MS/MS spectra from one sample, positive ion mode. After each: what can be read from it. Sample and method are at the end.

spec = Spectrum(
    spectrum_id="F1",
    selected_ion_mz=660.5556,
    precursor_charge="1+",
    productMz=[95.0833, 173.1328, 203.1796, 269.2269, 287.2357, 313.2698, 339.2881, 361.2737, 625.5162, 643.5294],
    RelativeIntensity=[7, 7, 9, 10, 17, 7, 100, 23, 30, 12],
    assignment=["", "", "C15H23+", "C20H29+", "C20H31O+", "C19H37O3+", "C21H39O3+", "C23H37O3+", "C41H69O4+", "C41H71O5+"]
)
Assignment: DG 18:1_20:4, C41H70O5, [M+NH4]+; diacylglycerol by its class-specific fragments. RT = 902 s

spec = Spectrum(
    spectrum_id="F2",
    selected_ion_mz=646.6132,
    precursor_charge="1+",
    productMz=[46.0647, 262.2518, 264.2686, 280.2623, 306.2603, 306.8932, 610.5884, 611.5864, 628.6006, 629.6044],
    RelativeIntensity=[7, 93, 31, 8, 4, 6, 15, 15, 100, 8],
    assignment=["C2H8N+", "C18H32N+", "C18H34N+", "C18H34NO+", "", "", "C42H76NO+", "", "C42H78NO2+", ""]
)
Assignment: Likely formula C42H79NO3 ([M+H]+, ion C42H80NO3+). Likely class: Sphingolipids. Estimated probability 0.96. RT = 939 s

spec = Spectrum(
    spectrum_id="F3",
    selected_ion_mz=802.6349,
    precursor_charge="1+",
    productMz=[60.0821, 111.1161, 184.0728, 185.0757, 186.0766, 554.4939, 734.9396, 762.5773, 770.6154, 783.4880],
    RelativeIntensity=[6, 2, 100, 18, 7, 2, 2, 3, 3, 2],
    assignment=["", "", "C5H15NO4P+", "", "", "", "", "", "", ""]
)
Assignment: phosphatidylcholine; PC 37:1; C45H88NO8P; [M+H]+. RT = 950 s

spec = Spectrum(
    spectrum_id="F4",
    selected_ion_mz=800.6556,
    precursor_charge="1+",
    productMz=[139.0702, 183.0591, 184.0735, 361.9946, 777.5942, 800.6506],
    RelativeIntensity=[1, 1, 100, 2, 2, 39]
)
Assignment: [M+H]+ of PC O-38:2, C46H90NO7P (rule-based lipid annotation). Sum composition; the individual chains are not resolved. RT = 991 s

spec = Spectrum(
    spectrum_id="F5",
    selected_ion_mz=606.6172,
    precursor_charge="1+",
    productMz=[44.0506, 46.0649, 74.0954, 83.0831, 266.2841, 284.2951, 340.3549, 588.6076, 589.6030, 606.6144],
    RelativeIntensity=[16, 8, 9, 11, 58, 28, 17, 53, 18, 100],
    assignment=["", "C2H8N+", "C4H12N+", "", "C18H36N+", "C18H38NO+", "C22H46NO+", "C40H78NO+", "", "C40H80NO2+ precursor"]
)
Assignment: The ion is C40H80NO2+. Likely class: Sphingolipids. Estimated probability 1.00. RT = 1022 s.
Chance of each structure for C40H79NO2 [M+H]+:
- N-[(E,2S,3R)-3-hydroxyoctadec-4-en-2-yl]docosanamide, CCCCCCCCCCCCCC=CC(O)C(C)NC(=O)CCCCCCCCCCCCCCCCCCCCC: 0.30
- CCCCCCCCCCCCCC=CC(O)CCNC(=O)CCCCCCCCCCCCCCCCCCCCC (in silico): 0.03
- CCCCCCCCCCCCCC=CCC(CO)NC(=O)CCCCCCCCCCCCCCCCCCCCC (in silico): 0.03
- none of these: 0.64

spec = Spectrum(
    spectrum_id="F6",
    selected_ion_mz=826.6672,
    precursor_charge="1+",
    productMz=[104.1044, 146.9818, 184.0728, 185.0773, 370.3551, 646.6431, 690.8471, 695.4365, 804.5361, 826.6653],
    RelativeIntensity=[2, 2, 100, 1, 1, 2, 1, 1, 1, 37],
    assignment=["", "", "C5H15NO4P+", "", "", "", "", "", "", "C48H93NO7P+ precursor"]
)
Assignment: Level 3: PC O-40:3 | C48H92NO7P | [M+H]+. RT = 1000 s

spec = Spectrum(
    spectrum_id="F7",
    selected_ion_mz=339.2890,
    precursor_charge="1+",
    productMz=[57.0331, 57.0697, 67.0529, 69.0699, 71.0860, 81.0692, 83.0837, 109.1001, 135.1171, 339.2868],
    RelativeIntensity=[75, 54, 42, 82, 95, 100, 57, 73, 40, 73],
    assignment=["C3H5O+", "C4H9+", "C5H7+", "C5H9+", "C5H11+", "C6H9+", "", "C8H13+", "C10H15+", "C21H39O3+ precursor"]
)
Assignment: The ion is C21H39O3+. Estimated probability 0.98. RT = 910 s

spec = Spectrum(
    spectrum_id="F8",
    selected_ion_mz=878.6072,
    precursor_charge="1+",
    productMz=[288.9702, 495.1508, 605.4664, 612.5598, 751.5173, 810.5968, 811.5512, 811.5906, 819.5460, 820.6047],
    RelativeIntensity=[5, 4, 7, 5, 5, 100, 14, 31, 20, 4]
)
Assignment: Unassigned. RT = 938 s

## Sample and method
Source: Homo sapiens
MS platform: 6545 Q-TOF LC/MS
Study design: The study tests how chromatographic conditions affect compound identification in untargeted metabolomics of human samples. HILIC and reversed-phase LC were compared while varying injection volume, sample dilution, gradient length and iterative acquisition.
Method: reversed-phase LC
Dose: 5 uL injection
Data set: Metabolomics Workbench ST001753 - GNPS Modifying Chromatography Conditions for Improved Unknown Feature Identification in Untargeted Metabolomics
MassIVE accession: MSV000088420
